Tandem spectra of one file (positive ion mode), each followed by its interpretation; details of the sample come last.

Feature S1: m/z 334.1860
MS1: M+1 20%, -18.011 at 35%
- Intense [over 30%]: 97.0650 [C6H9O+] 101.0597 [C5H9O2+] 113.0599 [C6H9O2+] 115.0754 [C6H11O2+] 131.0701 [C6H11O3+] 156.0054 [C6H4O5+•]
The ion is C15H28NO7+. Confidence 0.97. tR 245 s. Energy setting: 30.

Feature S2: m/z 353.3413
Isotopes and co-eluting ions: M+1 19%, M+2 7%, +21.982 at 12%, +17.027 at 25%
- Intense [over 30%]: 69.0699 [C5H9+] 83.0854 [C6H11+] 97.1011 [C7H13+] 109.1012 [C8H13+] 111.1168 [C8H15+] 123.0804 [C8H11O+] 123.1167 [C9H15+] 137.1324 [C10H17+] 151.1482 [C11H19+] 191.1807
C23H45O2+; most likely C23H44O2 as [M+H]+. No structure assigned. Confidence 0.72. tR 245 s. Energy setting: 30.

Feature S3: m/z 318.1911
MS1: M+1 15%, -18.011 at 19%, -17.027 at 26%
- Intense [over 30%]: 95.0849 [C7H11+] 97.0647 [C6H9O+] 99.0441 [C5H7O2+] 101.0598 [C5H9O2+] 110.0090 113.0588 [C6H9O2+] 115.0752 [C6H11O2+]
- Moderate [5 to 30%]: 59.0489 [C3H7O+] 125.0607
The ion is C15H28NO6+. Confidence 0.98. tR 246 s. Energy setting: 30.

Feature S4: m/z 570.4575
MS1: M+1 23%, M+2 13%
- Intense [over 30%]: 89.0596 [C4H9O2+] 133.0855 [C6H13O3+]
- Moderate [5 to 30%]: 156.9616 172.9689 177.1115 [C8H17O4+] 265.1605 350.9725 371.2292
C29H64NO9+; most likely C29H60O9 as [M+NH4]+. No structure assigned. Likely class: Organooxygen compounds. Confidence 0.93. tR 247 s. Energy setting: 30.
Candidates for C29H60O9 [M+NH4]+, with the chance of each: CCCCCCCCCCCC(C)OCCOCCOCCOCCOCCOCCOCCOCCO: 26% | CCCCCCCCCCCCCOCCOCCOCCOCCOCCOCCOCCOCCO: 14% | CCCCCCCCCCC(CC)OCCOCCOCCOCCOCCOCCOCCOCCO (in silico): 4% | CCCCCCC(CCCCCC)OCCOCCOCCOCCOCCOCCOCCOCCO (in silico): 3% | not listed: 53%

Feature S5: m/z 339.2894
- Intense [over 30%]: 95.0853 [C7H11+] 339.2902 [C21H39O3+ (precursor)]
- Moderate [5 to 30%]: 81.0695 [C6H9+] 93.9439 97.1010 [C7H13+] 109.1014 [C8H13+] 121.1005 [C9H13+] 151.1483 [C11H19+] 195.1026
The ion is C21H39O3+. Possibly formed in the source. Confidence 0.96. tR 247 s. Energy setting: 30.

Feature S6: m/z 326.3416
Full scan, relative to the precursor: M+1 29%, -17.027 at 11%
- Intense [over 30%]: 284.2946 [C18H38NO+ (loss of C3H6)] 326.3422 [C21H44NO+ (precursor)]
- Moderate [5 to 30%]: 88.1121 [C5H14N+] 176.1918
The ion is C21H44NO+. Confidence 0.99. tR 248 s. Energy setting: 30.
Candidates for C21H43NO [M+H]+, with the chance of each: N-ethyl-N-propan-2-ylhexadecanamide, CCCCCCCCCCCCCCCC(=O)N(CC)C(C)C: 7% | N-propan-2-yloctadecanamide, CCCCCCCCCCCCCCCCCC(=O)NC(C)C: 6% | not listed: 87%

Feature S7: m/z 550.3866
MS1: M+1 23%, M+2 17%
- Intense [over 30%]: 104.1070 [C5H14NO+] 184.0729 [C5H15NO4P+]
- Moderate [5 to 30%]: 87.1072 88.1119 [C5H14N+] 318.8016 532.3823 550.3892 [C28H57NO7P+ (precursor)]
Level 3: LPC 20:1 | C28H56NO7P | [M+H]+. tR 248 s. Energy setting: 30.

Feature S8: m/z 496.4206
- Intense [over 30%]: 88.1120 89.0595 133.0862 177.1120 283.1747 [C12H27O7+]
- Moderate [5 to 30%]: 59.0604 196.1040 224.0306 231.9613
The ion is C26H58NO7+. Confidence 0.92. tR 250 s. Energy setting: 30.

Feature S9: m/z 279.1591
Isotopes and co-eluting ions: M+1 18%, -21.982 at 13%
- Intense [over 30%]: 149.0231 [C8H5O3+]
- Faint [up to 5%]: 63.9498 79.9640
The ion is C16H23O4+. Likely class: Benzene and substituted derivatives. Confidence 0.98. tR 250 s. Energy setting: 30.
Candidates for C16H22O4 [M+H]+, with the chance of each: Dibutyl phthalate, CCCCOC(=O)c1ccccc1C(=O)OCCCC: 26% | Diisobutyl phthalate, CC(C)COC(=O)c1ccccc1C(=O)OCC(C)C: 6% | Octyl hydrogen phthalate, CCCCCCCCOC(=O)c1ccccc1C(=O)O: 5% | not listed: 63%

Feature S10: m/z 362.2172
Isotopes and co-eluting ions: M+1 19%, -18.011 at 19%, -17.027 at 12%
- Intense [over 30%]: 97.0646 [C6H9O+] 99.0441 [C5H7O2+] 111.0804 [C7H11O+] 215.0325
The ion is C17H32NO7+. Confidence 0.95. tR 251 s. Energy setting: 30.
Candidates for C17H28O7 [M+NH4]+, with the chance of each: [6-oxo-6-(2-prop-2-enoyloxyethoxy)hexyl] 6-hydroxyhexanoate, C=CC(=O)OCCOC(=O)CCCCCOC(=O)CCCCCO: 30% | Monic acid A, CC(=CC(=O)O)CC1OCC(CC2OC2C(C)C(C)O)C(O)C1O: 7% | not listed: 63%

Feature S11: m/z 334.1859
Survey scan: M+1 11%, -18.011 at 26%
- Intense [over 30%]: 55.0543 [C4H7+] 95.0850 [C7H11+] 97.0647 [C6H9O+] 101.0596 [C5H9O2+] 111.0808 [C7H11O+] 113.0597 [C6H9O2+] 115.0752 [C6H11O2+] 131.0704 [C6H11O3+] 169.0883 [C12H11N+•]
The ion is C15H28NO7+. Confidence 0.97. tR 251 s. Energy setting: 30.

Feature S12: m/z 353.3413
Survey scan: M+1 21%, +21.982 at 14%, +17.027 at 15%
- Intense [over 30%]: 83.0852 [C6H11+] 93.0986 97.1019 [C7H13+] 109.1011 [C8H13+] 111.1167 [C8H15+] 123.0798 [C8H11O+] 123.1175 [C9H15+] 151.1480 [C11H19+] 223.0959
The ion is C23H45O2+. Confidence 0.98. tR 251 s. Energy setting: 30.

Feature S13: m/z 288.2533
- Intense [over 30%]: 88.0757 [C4H10NO+] 106.0863 [C4H12NO2+]
- Moderate [5 to 30%]: 97.0656 104.0092 113.0593 [C6H9O2+] 113.9866 227.1996 [C14H27O2+ (loss of C2H7NO)] 276.9552
[M+H]+ of C16H33NO3: Lauryl diethanolamide, CCCCCCCCCCCC(=O)N(CCO)CCO, or an isomer much like it. Likely class: Fatty Acyls. Confidence 0.94. tR 252 s. Energy setting: 30.
Candidates for C16H33NO3 [M+H]+, with the chance of each: Lauryl diethanolamide, CCCCCCCCCCCC(=O)N(CCO)CCO: 15% | not listed: 85%

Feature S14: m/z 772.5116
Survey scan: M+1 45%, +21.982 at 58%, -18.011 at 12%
- Intense [over 30%]: 184.0731 [C5H15NO4P+]
- Moderate [5 to 30%]: 589.4075 713.3993
- Faint [up to 5%]: 86.0965 [C5H12N+] 146.1589 165.8381 184.0520 522.5841 772.5079 [C41H75NO10P+ (precursor)]
[M+H]+ of PS 35:3, C41H74NO10P. Confidence 0.94. tR 254 s. Energy setting: 30.

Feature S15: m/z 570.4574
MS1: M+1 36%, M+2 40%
- Intense [over 30%]: 89.0596 [C4H9O2+] 133.0857 [C6H13O3+] 177.1126 [C8H17O4+]
- Moderate [5 to 30%]: 127.9624 201.2191 371.2281 534.4115
C29H64NO9+; most likely C29H60O9 as [M+NH4]+. No structure assigned. Likely class: Organooxygen compounds. Confidence 0.93. tR 255 s. Energy setting: 30.
Candidates for C29H60O9 [M+NH4]+, with the chance of each: CCCCCCCCCCCC(C)OCCOCCOCCOCCOCCOCCOCCOCCO: 26% | CCCCCCCCCCCCCOCCOCCOCCOCCOCCOCCOCCOCCO: 14% | CCCCCCCCCCC(CC)OCCOCCOCCOCCOCCOCCOCCOCCO (in silico): 4% | CCCCCCC(CCCCCC)OCCOCCOCCOCCOCCOCCOCCOCCO (in silico): 3% | not listed: 53%

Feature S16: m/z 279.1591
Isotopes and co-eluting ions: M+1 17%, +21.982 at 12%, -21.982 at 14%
- Intense [over 30%]: 149.0232 [C8H5O3+]
- Faint [up to 5%]: 57.0699 219.9013
The ion is C16H23O4+. Likely class: Benzene and substituted derivatives. Confidence 1.00. tR 255 s. Energy setting: 30.
Candidates for C16H22O4 [M+H]+, with the chance of each: Dibutyl phthalate, CCCCOC(=O)c1ccccc1C(=O)OCCCC: 26% | Diisobutyl phthalate, CC(C)COC(=O)c1ccccc1C(=O)OCC(C)C: 9% | Octyl hydrogen phthalate, CCCCCCCCOC(=O)c1ccccc1C(=O)O: 7% | 2-(2-methylheptoxycarbonyl)benzoic acid, CCCCCC(C)COC(=O)c1ccccc1C(=O)O: 3% | not listed: 55%

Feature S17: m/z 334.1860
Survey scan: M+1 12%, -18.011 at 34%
- Intense [over 30%]: 97.0646 [C6H9O+] 99.0436 [C5H7O2+] 101.0596 [C5H9O2+] 107.8788 109.0647 [C7H9O+] 113.0599 [C6H9O2+] 115.0748 [C6H11O2+] 123.0806 [C8H11O+] 131.0696 [C6H11O3+] 147.8410
The ion is C15H28NO7+. Confidence 0.97. tR 257 s. Energy setting: 30.

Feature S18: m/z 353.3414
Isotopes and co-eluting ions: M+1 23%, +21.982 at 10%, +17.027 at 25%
- Intense [over 30%]: 69.0700 [C5H9+] 95.0856 [C7H11+] 109.1008 [C8H13+] 111.1169 [C8H15+] 121.1001 [C9H13+] 123.0802 [C8H11O+] 123.1168 [C9H15+] 151.1482 [C11H19+] 177.1842 233.2748
The ion is C23H45O2+. Confidence 0.99. tR 257 s. Energy setting: 30.

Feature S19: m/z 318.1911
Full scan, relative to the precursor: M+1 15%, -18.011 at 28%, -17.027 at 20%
- Intense [over 30%]: 97.0646 [C6H9O+] 99.0438 [C5H7O2+] 101.0594 [C5H9O2+] 113.0594 [C6H9O2+] 115.0751 [C6H11O2+] 123.0803 [C8H11O+] 157.0858 [C8H13O3+]
- Moderate [5 to 30%]: 95.0854 [C7H11+] 109.0648 [C7H9O+] 137.0956 [C9H13O+]
The ion is C15H28NO6+. Confidence 0.98. tR 258 s. Energy setting: 30.

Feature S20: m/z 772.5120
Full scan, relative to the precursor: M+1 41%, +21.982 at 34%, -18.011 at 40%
- Intense [over 30%]: 184.0732 [C5H15NO4P+]
- Faint [up to 5%]: 86.0965 95.0851 114.0978 115.1533 184.0521 184.0946 463.4175
[M+H]+ of PS 35:3, C41H74NO10P. Confidence 0.95. tR 260 s. Energy setting: 30.

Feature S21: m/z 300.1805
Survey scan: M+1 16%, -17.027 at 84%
- Intense [over 30%]: 77.1088 123.0805 [C8H11O+] 153.0543 [C8H9O3+] 244.7645
The ion is C15H26NO5+. Confidence 0.95. tR 262 s. Energy setting: 30.

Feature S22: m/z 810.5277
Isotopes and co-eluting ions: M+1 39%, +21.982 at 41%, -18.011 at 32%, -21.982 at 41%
- Intense [over 30%]: 184.0731 [C5H15NO4P+]
- Faint [up to 5%]: 86.0964 124.9996 184.0516 185.0758 627.4423 810.5241 [C44H77NO10P+ (precursor)]
The ion is C44H77NO10P+. Likely class: Glycerophospholipids. Confidence 1.00. tR 263 s. Energy setting: 30.
Candidates, with the chance of each: CCCCCCCCCCCCCCCC(=O)OCC(COP(=O)([O-])OCC[N+](C)(C)C)OC(=O)CCCC=CCC1C=CC(=O)C1=CC1OC1CCCCC as [M+H]+: 10% | CCCCCC(=O)C=CC=CCCCCCCCC(=O)OCC(COP(=O)(O)OCC[N+](C)(C)C)OC(=O)CCCCCCCCc1oc(CCC)c(C)c1C as [M+H]+: 9% | CCC=CCC(O)C=CC=CCCCCCCCC(=O)OC(COC(=O)CCCCCCCCc1oc(CCC)c(C)c1C)COP(=O)(O)OCC[N+](C)(C)C as [M+H]+: 7% | CCC=CCC=CC=CC(O)CCCCCCCC(=O)OC(COC(=O)CCCCCCCCc1oc(CCC)c(C)c1C)COP(=O)(O)OCC[N+](C)(C)C as [M+H]+: 7% | CCCCCC=CC=CC(=O)CCCCCCCC(=O)OCC(COP(=O)(O)OCC[N+](C)(C)C)OC(=O)CCCCCCCCc1oc(CCC)c(C)c1C as [M+H]+: 7% | not listed: 60%

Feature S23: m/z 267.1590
- Intense [over 30%]: 95.0849 [C7H11+] 123.0806 [C8H11O+] 169.0853 [C9H13O3+ (loss of C6H10O)] 239.2295
The ion is C15H23O4+. Confidence 0.99. tR 264 s. Energy setting: 30.
Candidates for C15H22O4 [M+H]+, with the chance of each: CCC(C)(C)C(=O)OC1C2CC3C1OC(=O)C3(C)C2: 26% | Trichodermarin A, CC1=CC23OC4CC(O)C(C)(C4(CO)O2)C3(C)CC1: 8% | not listed: 66%

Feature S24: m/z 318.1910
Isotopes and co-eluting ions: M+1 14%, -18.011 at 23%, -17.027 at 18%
- Intense [over 30%]: 97.0646 [C6H9O+] 99.0438 [C5H7O2+] 101.0594 [C5H9O2+] 113.0595 [C6H9O2+] 115.0751 [C6H11O2+] 157.0856 [C8H13O3+]
- Moderate [5 to 30%]: 95.0853 [C7H11+] 109.1010 [C8H13+] 111.0800 [C7H11O+] 123.0800 [C8H11O+]
The ion is C15H28NO6+. Confidence 0.94. tR 264 s. Energy setting: 30.

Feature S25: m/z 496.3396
- Intense [over 30%]: 355.3202 [C22H43O3+]
- Moderate [5 to 30%]: 62.0600 [C2H8NO+] 88.1119 [C5H14N+] 89.0596 133.0857 177.1126 267.1775 283.1743 324.3274
- Faint [up to 5%]: 71.0847 [C5H11+]
The ion is C24H51NO7P+. Likely class: Glycerophospholipids. Confidence 1.00. tR 265 s. Energy setting: 30.

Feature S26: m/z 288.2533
- Intense [over 30%]: 88.0756 [C4H10NO+] 106.0858 [C4H12NO2+] 227.2008 [C14H27O2+ (loss of C2H7NO)]
- Moderate [5 to 30%]: 83.0939 174.9333 179.1089 181.9292
[M+H]+ of C16H33NO3: Lauryl diethanolamide, CCCCCCCCCCCC(=O)N(CCO)CCO, or an isomer much like it. Likely class: Fatty Acyls. Confidence 0.96. tR 265 s. Energy setting: 30.
Candidates for C16H33NO3 [M+H]+, with the chance of each: Lauryl diethanolamide, CCCCCCCCCCCC(=O)N(CCO)CCO: 15% | not listed: 85%

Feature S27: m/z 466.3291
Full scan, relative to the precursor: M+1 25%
- Intense [over 30%]: 294.3154 [C20H40N+] 312.3262 [C20H42NO+] 466.3285 [C23H49NO6P+ (precursor)]
- Moderate [5 to 30%]: 155.0113 295.3189 392.2921 [C20H43NO4P+ (loss of C3H6O2)] 448.3171 [C23H47NO5P+ (loss of H2O)]
- Faint [up to 5%]: 88.1117 103.0189 294.3577
C23H49NO6P+; most likely C23H48NO6P as [M+H]+. No structure assigned. Likely class: Glycerophospholipids. Confidence 0.97. tR 266 s. Energy setting: 30.

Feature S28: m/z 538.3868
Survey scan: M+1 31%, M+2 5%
- Intense [over 30%]: 104.1067 [C5H14NO+] 184.0732 [C5H15NO4P+]
- Moderate [5 to 30%]: 88.1119 [C5H14N+] 102.0551 [C4H8NO2+] 355.3202 [C22H43O3+] 520.3743 [C27H55NO6P+ (loss of H2O)] 538.3871 [C27H57NO7P+ (precursor)]
- Faint [up to 5%]: 59.0604 388.0274 437.3808
Level 3: LPC 19:0 | C27H56NO7P | [M+H]+. tR 266 s. Energy setting: 30.

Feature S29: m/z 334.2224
- Intense [over 30%]: 97.0646 [C6H9O+] 101.0597 [C5H9O2+] 113.0598 [C6H9O2+] 115.0747 [C6H11O2+] 120.9997 123.0798 [C8H11O+] 131.0702 [C6H11O3+] 266.9209
- Moderate [5 to 30%]: 126.9966
The ion is C16H32NO6+. Confidence 0.96. tR 266 s. Energy setting: 30.

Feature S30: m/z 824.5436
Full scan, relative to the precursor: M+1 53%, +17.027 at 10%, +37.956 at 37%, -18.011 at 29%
- Intense [over 30%]: 184.0732 [C5H15NO4P+]
- Faint [up to 5%]: 125.0005 185.0771 641.4680 [C40H66O4P+]
The ion is C45H79NO10P+. Likely class: Glycerophospholipids. Confidence 1.00. tR 266 s. Energy setting: 30.

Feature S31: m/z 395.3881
- Intense [over 30%]: 95.0854 [C7H11+] 109.1012 [C8H13+] 111.1164 [C8H15+] 123.1169 [C9H15+] 151.1475 [C11H19+] 190.0446
The ion is C26H51O2+. Confidence 1.00. tR 267 s. Energy setting: 30.

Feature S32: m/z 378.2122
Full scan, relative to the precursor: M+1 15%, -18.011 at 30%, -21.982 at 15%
- Intense [over 30%]: 57.0334 [C3H5O+] 71.0490 [C4H7O+] 95.0852 [C7H11+] 97.0646 [C6H9O+] 99.0438 [C5H7O2+] 101.0595 [C5H9O2+] 113.0596 [C6H9O2+] 115.0751 [C6H11O2+] 123.0802 [C8H11O+] 184.0732 [C9H12O4+•]
Level 4: C17H32NO8+. tR 267 s. Energy setting: 30.

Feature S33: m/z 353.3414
- Intense [over 30%]: 95.0856 [C7H11+] 97.1012 [C7H13+] 109.1012 [C8H13+] 111.1164 [C8H15+] 123.0808 [C8H11O+] 123.1166 [C9H15+] 225.1735 268.7697
The ion is C23H45O2+. Confidence 0.99. tR 269 s. Energy setting: 30.

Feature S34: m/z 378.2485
- Intense [over 30%]: 74.0966 [C4H12N+] 97.0647 [C6H9O+] 99.0440 [C5H7O2+] 353.7021
The ion is C18H36NO7+. Confidence 0.94. tR 270 s. Energy setting: 30.

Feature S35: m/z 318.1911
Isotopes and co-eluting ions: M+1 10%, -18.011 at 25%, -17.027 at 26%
- Intense [over 30%]: 97.0646 [C6H9O+] 99.0438 [C5H7O2+] 101.0596 [C5H9O2+] 113.0595 [C6H9O2+] 115.0751 [C6H11O2+] 157.0856 [C8H13O3+]
- Moderate [5 to 30%]: 95.0852 [C7H11+] 109.1012 [C8H13+] 111.0803 [C7H11O+] 123.0802 [C8H11O+]
The ion is C15H28NO6+. Confidence 0.94. tR 270 s. Energy setting: 30.

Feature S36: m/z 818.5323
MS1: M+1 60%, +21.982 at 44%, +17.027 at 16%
- Intense [over 30%]: 184.0732 [C5H15NO4P+]
- Faint [up to 5%]: 86.0963 124.9997 185.0769
[M+H]+ of PC 38:8;O, C46H76NO9P. Confidence 0.94. tR 270 s. Energy setting: 30.

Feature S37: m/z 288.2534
- Intense [over 30%]: 88.0757 [C4H10NO+] 106.0861 [C4H12NO2+]
- Moderate [5 to 30%]: 178.0030 227.2002 [C14H27O2+ (loss of C2H7NO)] 288.2503 [C16H34NO3+ (precursor)]
[M+H]+ of C16H33NO3: Lauryl diethanolamide, CCCCCCCCCCCC(=O)N(CCO)CCO, or an isomer much like it. Likely class: Fatty Acyls. Confidence 0.99. tR 271 s. Energy setting: 30.
Candidates for C16H33NO3 [M+H]+, with the chance of each: Lauryl diethanolamide, CCCCCCCCCCCC(=O)N(CCO)CCO: 16% | not listed: 84%

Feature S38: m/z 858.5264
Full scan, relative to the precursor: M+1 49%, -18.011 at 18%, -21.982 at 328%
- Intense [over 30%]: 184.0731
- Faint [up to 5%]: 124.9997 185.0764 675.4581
The ion is C46H78NNaO10P+. Likely class: Glycerophospholipids. Another ion of the same compound would help confirm this. Confidence 0.94. tR 272 s. Energy setting: 30.

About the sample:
Acquired on: Thermo Orbitrap ID-X Tribrid
Study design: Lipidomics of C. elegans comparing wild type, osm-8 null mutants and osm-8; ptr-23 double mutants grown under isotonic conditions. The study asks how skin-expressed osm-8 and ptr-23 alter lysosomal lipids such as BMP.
Run type: pooled QC
Method: positive mode lipidomics, C18
Sample: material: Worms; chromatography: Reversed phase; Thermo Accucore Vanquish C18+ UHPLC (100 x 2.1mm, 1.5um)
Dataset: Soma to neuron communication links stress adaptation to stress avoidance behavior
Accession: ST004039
